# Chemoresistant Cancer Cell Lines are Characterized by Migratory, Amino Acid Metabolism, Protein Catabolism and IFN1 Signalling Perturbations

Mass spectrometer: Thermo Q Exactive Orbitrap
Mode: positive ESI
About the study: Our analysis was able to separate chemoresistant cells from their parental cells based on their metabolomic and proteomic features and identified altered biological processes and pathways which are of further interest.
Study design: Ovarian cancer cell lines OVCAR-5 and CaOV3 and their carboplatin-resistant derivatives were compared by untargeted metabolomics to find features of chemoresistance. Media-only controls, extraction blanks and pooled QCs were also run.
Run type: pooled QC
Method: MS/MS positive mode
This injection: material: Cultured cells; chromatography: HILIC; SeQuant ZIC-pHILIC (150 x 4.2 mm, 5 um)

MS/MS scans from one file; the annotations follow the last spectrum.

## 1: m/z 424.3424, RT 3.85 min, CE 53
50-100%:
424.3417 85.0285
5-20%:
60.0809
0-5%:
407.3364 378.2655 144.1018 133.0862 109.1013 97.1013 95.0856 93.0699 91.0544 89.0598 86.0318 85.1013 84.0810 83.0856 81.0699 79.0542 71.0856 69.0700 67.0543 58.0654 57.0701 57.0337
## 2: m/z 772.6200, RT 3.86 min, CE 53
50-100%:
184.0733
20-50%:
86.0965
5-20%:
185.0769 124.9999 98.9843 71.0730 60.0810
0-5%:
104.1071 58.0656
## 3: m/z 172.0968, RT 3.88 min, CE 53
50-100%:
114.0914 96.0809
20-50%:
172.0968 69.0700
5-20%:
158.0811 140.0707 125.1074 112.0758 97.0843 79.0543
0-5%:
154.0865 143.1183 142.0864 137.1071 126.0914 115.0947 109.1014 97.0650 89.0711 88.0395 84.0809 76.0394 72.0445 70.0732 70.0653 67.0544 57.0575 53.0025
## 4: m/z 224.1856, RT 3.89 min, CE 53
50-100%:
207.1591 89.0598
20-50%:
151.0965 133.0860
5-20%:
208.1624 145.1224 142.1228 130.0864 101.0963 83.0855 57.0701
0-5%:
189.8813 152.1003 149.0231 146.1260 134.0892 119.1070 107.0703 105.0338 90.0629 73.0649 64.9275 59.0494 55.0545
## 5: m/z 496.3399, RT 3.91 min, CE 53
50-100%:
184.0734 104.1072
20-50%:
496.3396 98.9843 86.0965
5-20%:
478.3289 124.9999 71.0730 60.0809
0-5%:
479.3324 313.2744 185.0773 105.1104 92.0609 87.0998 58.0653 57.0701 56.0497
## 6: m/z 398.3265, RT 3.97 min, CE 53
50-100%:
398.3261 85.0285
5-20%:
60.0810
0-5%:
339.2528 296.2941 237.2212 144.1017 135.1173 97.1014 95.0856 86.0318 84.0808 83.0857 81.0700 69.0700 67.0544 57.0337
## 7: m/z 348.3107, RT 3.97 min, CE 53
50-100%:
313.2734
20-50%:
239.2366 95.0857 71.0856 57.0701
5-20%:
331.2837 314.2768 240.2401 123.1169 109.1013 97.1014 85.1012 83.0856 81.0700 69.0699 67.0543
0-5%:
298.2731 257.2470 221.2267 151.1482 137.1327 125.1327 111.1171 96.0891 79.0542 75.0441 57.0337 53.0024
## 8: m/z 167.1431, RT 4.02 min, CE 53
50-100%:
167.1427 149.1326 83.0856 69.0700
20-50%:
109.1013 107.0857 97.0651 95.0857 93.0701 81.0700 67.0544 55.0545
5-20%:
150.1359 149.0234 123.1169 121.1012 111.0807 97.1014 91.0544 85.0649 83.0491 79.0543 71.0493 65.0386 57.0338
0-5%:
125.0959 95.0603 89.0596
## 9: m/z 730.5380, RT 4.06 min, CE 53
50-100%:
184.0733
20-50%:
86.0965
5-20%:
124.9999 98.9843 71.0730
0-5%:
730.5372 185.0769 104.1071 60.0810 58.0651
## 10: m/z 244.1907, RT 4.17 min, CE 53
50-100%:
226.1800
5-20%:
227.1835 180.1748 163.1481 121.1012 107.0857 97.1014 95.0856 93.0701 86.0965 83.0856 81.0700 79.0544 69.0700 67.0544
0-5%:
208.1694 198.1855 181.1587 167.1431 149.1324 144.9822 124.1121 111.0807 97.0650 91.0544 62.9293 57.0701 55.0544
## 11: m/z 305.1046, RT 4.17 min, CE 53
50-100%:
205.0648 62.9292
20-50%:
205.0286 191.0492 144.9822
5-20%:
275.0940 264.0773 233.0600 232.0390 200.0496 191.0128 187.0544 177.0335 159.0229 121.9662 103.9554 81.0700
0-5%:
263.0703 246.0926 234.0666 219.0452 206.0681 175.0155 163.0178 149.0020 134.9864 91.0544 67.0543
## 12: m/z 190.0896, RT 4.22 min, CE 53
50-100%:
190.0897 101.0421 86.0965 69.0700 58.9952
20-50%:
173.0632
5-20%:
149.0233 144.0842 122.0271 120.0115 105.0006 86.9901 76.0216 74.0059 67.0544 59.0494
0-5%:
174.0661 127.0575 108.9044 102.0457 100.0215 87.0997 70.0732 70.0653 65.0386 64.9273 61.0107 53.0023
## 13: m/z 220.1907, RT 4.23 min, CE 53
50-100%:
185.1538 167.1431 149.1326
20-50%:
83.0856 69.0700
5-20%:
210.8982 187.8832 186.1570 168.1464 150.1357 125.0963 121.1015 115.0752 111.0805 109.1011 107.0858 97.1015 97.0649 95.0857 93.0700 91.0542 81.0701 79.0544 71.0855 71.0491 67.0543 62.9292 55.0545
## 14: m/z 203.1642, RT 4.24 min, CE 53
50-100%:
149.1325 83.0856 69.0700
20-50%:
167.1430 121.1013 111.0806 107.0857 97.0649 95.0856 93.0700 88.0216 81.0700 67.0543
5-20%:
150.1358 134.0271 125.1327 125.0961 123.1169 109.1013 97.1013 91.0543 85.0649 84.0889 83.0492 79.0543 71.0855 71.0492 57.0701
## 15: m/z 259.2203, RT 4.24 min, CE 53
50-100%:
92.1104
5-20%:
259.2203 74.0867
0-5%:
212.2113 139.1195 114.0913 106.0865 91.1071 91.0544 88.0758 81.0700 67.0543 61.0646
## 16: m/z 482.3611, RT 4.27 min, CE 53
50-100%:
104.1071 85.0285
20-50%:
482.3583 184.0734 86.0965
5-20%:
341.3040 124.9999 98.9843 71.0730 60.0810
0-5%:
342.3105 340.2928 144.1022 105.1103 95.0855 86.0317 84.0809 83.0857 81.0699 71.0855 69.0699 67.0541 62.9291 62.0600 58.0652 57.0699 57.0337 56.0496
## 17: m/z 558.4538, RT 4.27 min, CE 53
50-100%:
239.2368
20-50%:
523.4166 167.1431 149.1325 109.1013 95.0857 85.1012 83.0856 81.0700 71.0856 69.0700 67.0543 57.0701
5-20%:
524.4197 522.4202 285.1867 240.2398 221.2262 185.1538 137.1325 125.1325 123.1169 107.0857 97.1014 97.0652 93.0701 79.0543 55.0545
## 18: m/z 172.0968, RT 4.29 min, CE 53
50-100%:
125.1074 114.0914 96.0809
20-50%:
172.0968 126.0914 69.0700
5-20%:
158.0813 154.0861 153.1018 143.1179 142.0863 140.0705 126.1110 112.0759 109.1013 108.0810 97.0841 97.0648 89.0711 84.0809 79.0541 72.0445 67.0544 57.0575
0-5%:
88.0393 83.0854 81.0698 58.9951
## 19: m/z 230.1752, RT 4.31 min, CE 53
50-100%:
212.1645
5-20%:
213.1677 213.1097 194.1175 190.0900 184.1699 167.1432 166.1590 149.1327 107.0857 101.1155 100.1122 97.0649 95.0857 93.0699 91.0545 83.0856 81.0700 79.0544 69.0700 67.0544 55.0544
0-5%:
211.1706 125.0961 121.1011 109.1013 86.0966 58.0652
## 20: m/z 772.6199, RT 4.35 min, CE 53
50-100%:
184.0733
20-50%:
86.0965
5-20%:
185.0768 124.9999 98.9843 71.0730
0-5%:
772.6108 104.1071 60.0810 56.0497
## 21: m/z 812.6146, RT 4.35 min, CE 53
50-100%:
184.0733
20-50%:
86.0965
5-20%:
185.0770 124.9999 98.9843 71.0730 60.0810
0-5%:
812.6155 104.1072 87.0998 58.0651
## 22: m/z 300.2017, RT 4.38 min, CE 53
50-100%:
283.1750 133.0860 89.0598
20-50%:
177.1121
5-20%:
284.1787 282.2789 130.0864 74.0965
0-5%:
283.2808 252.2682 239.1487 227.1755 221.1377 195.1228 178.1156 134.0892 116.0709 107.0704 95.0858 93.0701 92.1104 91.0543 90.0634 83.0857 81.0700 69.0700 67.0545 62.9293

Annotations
1 (424.3424): The ion is C25H46NO4+. Class: Fatty Acyls.
Peak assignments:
424.3417 = C25H46NO4+ precursor
85.0285 = C4H5O2+
81.0699 = C6H9+
69.0700 = C5H9+
67.0543 = C5H7+
60.0809 = C3H10N+
2 (772.6200): ether phosphatidylcholine; PC O-36:2; C44H86NO7P; [M+H]+. Sum composition; the individual chains are not resolved.
Peak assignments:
184.0733 = C5H15NO4P+
124.9999 = C2H6O4P+
98.9843 = H4O4P+
86.0965 = C5H12N+
60.0810 = C3H10N+
3 (172.0968): The ion is C8H14NO3+.
Peak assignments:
172.0968 = C8H14NO3+ precursor
158.0811 = C7H12NO3+ (loss of CH2)
140.0707 = C7H10NO2+ (loss of CH4O)
114.0914 = C6H12NO+ (loss of C2H2O2)
112.0758 = C6H10NO+ (loss of C2H4O2)
97.0650 = C6H9O+ (loss of C2H5NO2)
96.0809 = C6H10N+ (loss of C2H4O3)
84.0809 = C5H10N+ (loss of C3H4O3)
79.0543 = C6H7+ (loss of C2H7NO3)
69.0700 = C5H9+
4 (224.1856): Triethylene glycol monobutyl ether, CCCCOCCOCCOCCO; C10H22O4, [M+NH4]+. No standard was run. Class: Organooxygen compounds.
Ranked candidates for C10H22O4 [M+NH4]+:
Triethylene glycol monobutyl ether, CCCCOCCOCCOCCO, p=0.98
other, p=0.02
Peak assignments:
207.1591 = C10H23O4+ (loss of NH3)
151.0965 = C6H15O4+ (*OCCOCCOCCO)
145.1224 = C8H17O2+ (*CCOCCOCCCC)
101.0963 = C6H13O+ (*CCOCCCC)
89.0598 = C4H9O2+ (*CCOCCO)
83.0855 = C6H11+
57.0701 = C4H9+ (*CCCC)
5 (496.3399): [M+H]+ of LPC 16:0, C24H50NO7P (rule-based lipid annotation).
Peak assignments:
496.3396 = C24H51NO7P+ precursor
478.3289 = C24H49NO6P+ (loss of H2O)
184.0734 = C5H15NO4P+
124.9999 = C2H6O4P+
104.1072 = C5H14NO+
98.9843 = H4O4P+
86.0965 = C5H12N+
60.0809 = C3H10N+
6 (398.3265): The ion is C23H44NO4+. Class: Fatty Acyls.
Peak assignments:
398.3261 = C23H44NO4+ precursor
85.0285 = C4H5O2+
60.0810 = C3H10N+
7 (348.3107): Tentative: MG 16:0 (C19H38O4, [M+NH4]+). Class: monoacylglycerol.
Peak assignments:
331.2837 = C19H39O4+ (loss of NH3)
313.2734 = C19H37O3+ (loss of H2O + NH3)
257.2470 = C16H33O2+ (loss of C3H9NO2)
239.2366 = C16H31O+
221.2267 = C16H29+
137.1327 = C10H17+
123.1169 = C9H15+
109.1013 = C8H13+
97.1014 = C7H13+
95.0857 = C7H11+
85.1012 = C6H13+
83.0856 = C6H11+
81.0700 = C6H9+
75.0441 = C3H7O2+
71.0856 = C5H11+
8 (167.1431): Level 3: related to the [M+H-2H2O]+ ion of 12-Hydroxy lauric acid, O=C(O)CCCCCCCCCCCO, with -CH2 (-14.0157 Da). Ion formula C11H19O+. The scaffold is a hypothesis.
Peak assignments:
167.1427 = C11H19O+ precursor
149.1326 = C11H17+ (loss of H2O)
125.0959 = C8H13O+ (loss of C3H6)
123.1169 = C9H15+ (loss of C2H4O)
121.1012 = C9H13+ (loss of C2H6O)
111.0807 = C7H11O+ (loss of C4H8)
109.1013 = C8H13+ (loss of C3H6O)
107.0857 = C8H11+ (loss of C3H8O)
97.1014 = C7H13+ (loss of C4H6O)
97.0651 = C6H9O+ (loss of C5H10)
95.0857 = C7H11+ (loss of C4H8O)
93.0701 = C7H9+ (loss of C4H10O)
91.0544 = C7H7+ (loss of C4H12O)
85.0649 = C5H9O+ (loss of C6H10)
83.0856 = C6H11+ (loss of C5H8O)
83.0491 = C5H7O+ (loss of C6H12)
81.0700 = C6H9+ (loss of C5H10O)
79.0543 = C6H7+ (loss of C5H12O)
71.0493 = C4H7O+ (loss of C7H12)
69.0700 = C5H9+ (loss of C6H10O)
67.0544 = C5H7+
65.0386 = C5H5+
57.0338 = C3H5O+
55.0545 = C4H7+
9 (730.5380): [M+H]+ of PC 32:2, C40H76NO8P (rule-based lipid annotation).
Peak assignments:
730.5372 = C40H77NO8P+ precursor
184.0733 = C5H15NO4P+
124.9999 = C2H6O4P+
98.9843 = H4O4P+
86.0965 = C5H12N+
60.0810 = C3H10N+
10 (244.1907): C13H26NO3+; most likely C13H25NO3 as [M+H]+. No structure assigned. Class: Fatty Acyls.
Ranked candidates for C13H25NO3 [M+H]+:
13-amino-13-oxotridecanoic acid, NC(=O)CCCCCCCCCCCC(=O)O (in silico), p=0.21
other, p=0.79
Peak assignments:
226.1800 = C13H24NO2+ (loss of H2O)
181.1587 = C12H21O+ (loss of CH5NO2)
180.1748 = C12H22N+ (loss of CH2O2 + H2O)
163.1481 = C12H19+ (loss of CH7NO3)
149.1324 = C11H17+ (loss of C2H9NO3)
121.1012 = C9H13+
107.0857 = C8H11+
97.1014 = C7H13+
97.0650 = C6H9O+
95.0856 = C7H11+
93.0701 = C7H9+
86.0965 = C5H12N+
83.0856 = C6H11+
81.0700 = C6H9+
79.0544 = C6H7+
69.0700 = C5H9+
67.0544 = C5H7+
11 (305.1046): Unassigned.
12 (190.0896): C8H16NO2S+; most likely C8H15NO2S as [M+H]+. No structure assigned. Class: Carboxylic acids and derivatives.
Ranked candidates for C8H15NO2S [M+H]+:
2-(2-methylpropyl)-1,3-thiazolidine-4-carboxylic acid, CC(C)CC1NC(C(=O)O)CS1, p=0.10
2-butan-2-yl-1,3-thiazolidine-4-carboxylic acid, CCC(C)C1NC(C(=O)O)CS1, p=0.10
2-butyl-1,3-thiazolidine-4-carboxylic acid, CCCCC1NC(C(=O)O)CS1, p=0.07
2-(tert-butyl)-1,3-thiazolane-4-carboxylic acid, CC(C)(C)C1NC(C(=O)O)CS1, p=0.04
2,2-diethyl-1,3-thiazolidine-4-carboxylic acid, CCC1(CC)NC(C(=O)O)CS1, p=0.03
other, p=0.66
Peak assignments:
190.0897 = C8H16NO2S+ precursor
173.0632 = C8H13O2S+ (loss of NH3)
144.0842 = C7H14NS+ (loss of CH2O2)
127.0575 = C7H11S+ (loss of CH5NO2)
122.0271 = C3H8NO2S+ (loss of C5H8)
120.0115 = C3H6NO2S+ (loss of C5H10)
105.0006 = C3H5O2S+ (loss of C5H11N)
101.0421 = C5H9S+ (loss of C3H7NO2)
86.9901 = C3H3OS+
86.0965 = C5H12N+
76.0216 = C2H6NS+
74.0059 = C2H4NS+
69.0700 = C5H9+
67.0544 = C5H7+
65.0386 = C5H5+
59.0494 = C3H7O+
58.9952 = C2H3S+
13 (220.1907): C11H26NO3+; most likely C11H22O3 as [M+NH4]+. No structure assigned.
Ranked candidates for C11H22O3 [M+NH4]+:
10-hydroxyundecanoic acid, CC(O)CCCCCCCCC(=O)O, p=0.11
11-hydroxyundecanoic acid, O=C(O)CCCCCCCCCCO, p=0.04
5-hydroxyundecanoic acid, CCCCCCC(O)CCCC(=O)O, p=0.03
other, p=0.82
Peak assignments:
185.1538 = C11H21O2+ (loss of H2O + NH3)
167.1431 = C11H19O+ (loss of 2 H2O + NH3)
149.1326 = C11H17+ (loss of H9NO3)
125.0963 = C8H13O+ (loss of C3H13NO2)
121.1015 = C9H13+ (loss of C2H13NO3)
115.0752 = C6H11O2+
111.0805 = C7H11O+
109.1011 = C8H13+
107.0858 = C8H11+
97.1015 = C7H13+
97.0649 = C6H9O+
95.0857 = C7H11+
93.0700 = C7H9+
91.0542 = C7H7+
83.0856 = C6H11+
81.0701 = C6H9+
79.0544 = C6H7+
71.0855 = C5H11+
71.0491 = C4H7O+
69.0700 = C5H9+
67.0543 = C5H7+
55.0545 = C4H7+
14 (203.1642): C11H23O3+; most likely C11H22O3 as [M+H]+. No structure assigned.
Ranked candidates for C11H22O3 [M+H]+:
11-hydroxyundecanoic acid, O=C(O)CCCCCCCCCCO, p=0.29
other, p=0.71
Peak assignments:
167.1430 = C11H19O+ (loss of 2 H2O)
149.1325 = C11H17+ (loss of 3 H2O)
125.1327 = C9H17+ (loss of C2H6O3)
125.0961 = C8H13O+ (loss of C3H10O2)
123.1169 = C9H15+ (loss of C2H8O3)
121.1013 = C9H13+ (loss of C2H10O3)
111.0806 = C7H11O+ (loss of C4H12O2)
109.1013 = C8H13+ (loss of C3H10O3)
107.0857 = C8H11+ (loss of C3H12O3)
97.1013 = C7H13+
97.0649 = C6H9O+
95.0856 = C7H11+
93.0700 = C7H9+
91.0543 = C7H7+
85.0649 = C5H9O+
83.0856 = C6H11+
83.0492 = C5H7O+
81.0700 = C6H9+
79.0543 = C6H7+
71.0855 = C5H11+
71.0492 = C4H7O+
69.0700 = C5H9+
67.0543 = C5H7+
57.0701 = C4H9+
15 (259.2203): Unassigned.
16 (482.3611): Tentative: LPC O-16:0 (C24H52NO6P, [M+H]+). Branching and the place of the chain on the backbone are not determined. Belongs to ether lysophosphatidylcholine.
Peak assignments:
482.3583 = C24H53NO6P+ precursor
184.0734 = C5H15NO4P+
124.9999 = C2H6O4P+
104.1071 = C5H14NO+
98.9843 = H4O4P+
86.0965 = C5H12N+
60.0810 = C3H10N+
58.0652 = C3H8N+
57.0699 = C4H9+
56.0496 = C3H6N+
17 (558.4538): C33H57FN5O+ fits the precursor and fragments; [M+H]+ of C33H56FN5O. Structure not assigned.
Peak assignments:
523.4166 = C33H52FN4+ (loss of H2O + NH3)
239.2368 = C16H31O+
221.2262 = C16H29+
167.1431 = C11H19O+
149.1325 = C11H17+
137.1325 = C10H17+
125.1325 = C9H17+
123.1169 = C9H15+
109.1013 = C8H13+
107.0857 = C8H11+
97.1014 = C7H13+
97.0652 = C6H9O+
95.0857 = C7H11+
93.0701 = C7H9+
85.1012 = C6H13+
83.0856 = C6H11+
81.0700 = C6H9+
79.0543 = C6H7+
71.0856 = C5H11+
69.0700 = C5H9+
67.0543 = C5H7+
57.0701 = C4H9+
55.0545 = C4H7+
18 (172.0968): The ion is C8H14NO3+.
Peak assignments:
172.0968 = C8H14NO3+ precursor
158.0813 = C7H12NO3+ (loss of CH2)
154.0861 = C8H12NO2+ (loss of H2O)
142.0863 = C7H12NO2+ (loss of CH2O)
140.0705 = C7H10NO2+ (loss of CH4O)
126.0914 = C7H12NO+ (loss of CH2O2)
114.0914 = C6H12NO+ (loss of C2H2O2)
112.0759 = C6H10NO+ (loss of C2H4O2)
108.0810 = C7H10N+ (loss of CH2O2 + H2O)
97.0648 = C6H9O+ (loss of C2H5NO2)
96.0809 = C6H10N+ (loss of C2H4O3)
88.0393 = C3H6NO2+ (loss of C5H8O)
84.0809 = C5H10N+ (loss of C3H4O3)
83.0854 = C6H11+ (loss of C2H3NO3)
81.0698 = C6H9+ (loss of C2H5NO3)
79.0541 = C6H7+ (loss of C2H7NO3)
72.0445 = C3H6NO+
69.0700 = C5H9+
67.0544 = C5H7+
19 (230.1752): C12H24NO3+; most likely C12H23NO3 as [M+H]+. No structure assigned. Class: Fatty Acyls.
Ranked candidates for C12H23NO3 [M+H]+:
12-amino-12-oxododecanoic acid, NC(=O)CCCCCCCCCCC(=O)O (in silico), p=0.21
other, p=0.79
Peak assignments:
212.1645 = C12H22NO2+ (loss of H2O)
184.1699 = C11H22NO+ (loss of CH2O2)
167.1432 = C11H19O+ (loss of CH5NO2)
166.1590 = C11H20N+ (loss of CH2O2 + H2O)
149.1327 = C11H17+ (loss of CH7NO3)
121.1011 = C9H13+
109.1013 = C8H13+
107.0857 = C8H11+
100.1122 = C6H14N+
97.0649 = C6H9O+
95.0857 = C7H11+
93.0699 = C7H9+
91.0545 = C7H7+
83.0856 = C6H11+
81.0700 = C6H9+
79.0544 = C6H7+
69.0700 = C5H9+
67.0544 = C5H7+
58.0652 = C3H8N+
55.0544 = C4H7+
20 (772.6199): [M+H]+ of PC O-36:2, C44H86NO7P (rule-based lipid annotation).
Peak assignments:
184.0733 = C5H15NO4P+
124.9999 = C2H6O4P+
98.9843 = H4O4P+
86.0965 = C5H12N+
60.0810 = C3H10N+
21 (812.6146): phosphatidylcholine; PC 38:3; C46H86NO8P; [M+H]+.
Peak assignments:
812.6155 = C46H87NO8P+ precursor
184.0733 = C5H15NO4P+
124.9999 = C2H6O4P+
98.9843 = H4O4P+
86.0965 = C5H12N+
60.0810 = C3H10N+
22 (300.2017): Hexaethylene glycol, OCCOCCOCCOCCOCCOCCO; C12H26O7, [M+NH4]+. No standard was run. Class: Organooxygen compounds.
Ranked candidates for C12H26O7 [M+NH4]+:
Hexaethylene glycol, OCCOCCOCCOCCOCCOCCO, p=0.90
other, p=0.10
Peak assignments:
283.1750 = C12H27O7+ (loss of NH3)
195.1228 = C8H19O5+ (*OCCOCCOCCOCCO)
133.0860 = C6H13O3+ (*CCOCCOCCO)
89.0598 = C4H9O2+ (*CCOCCO)
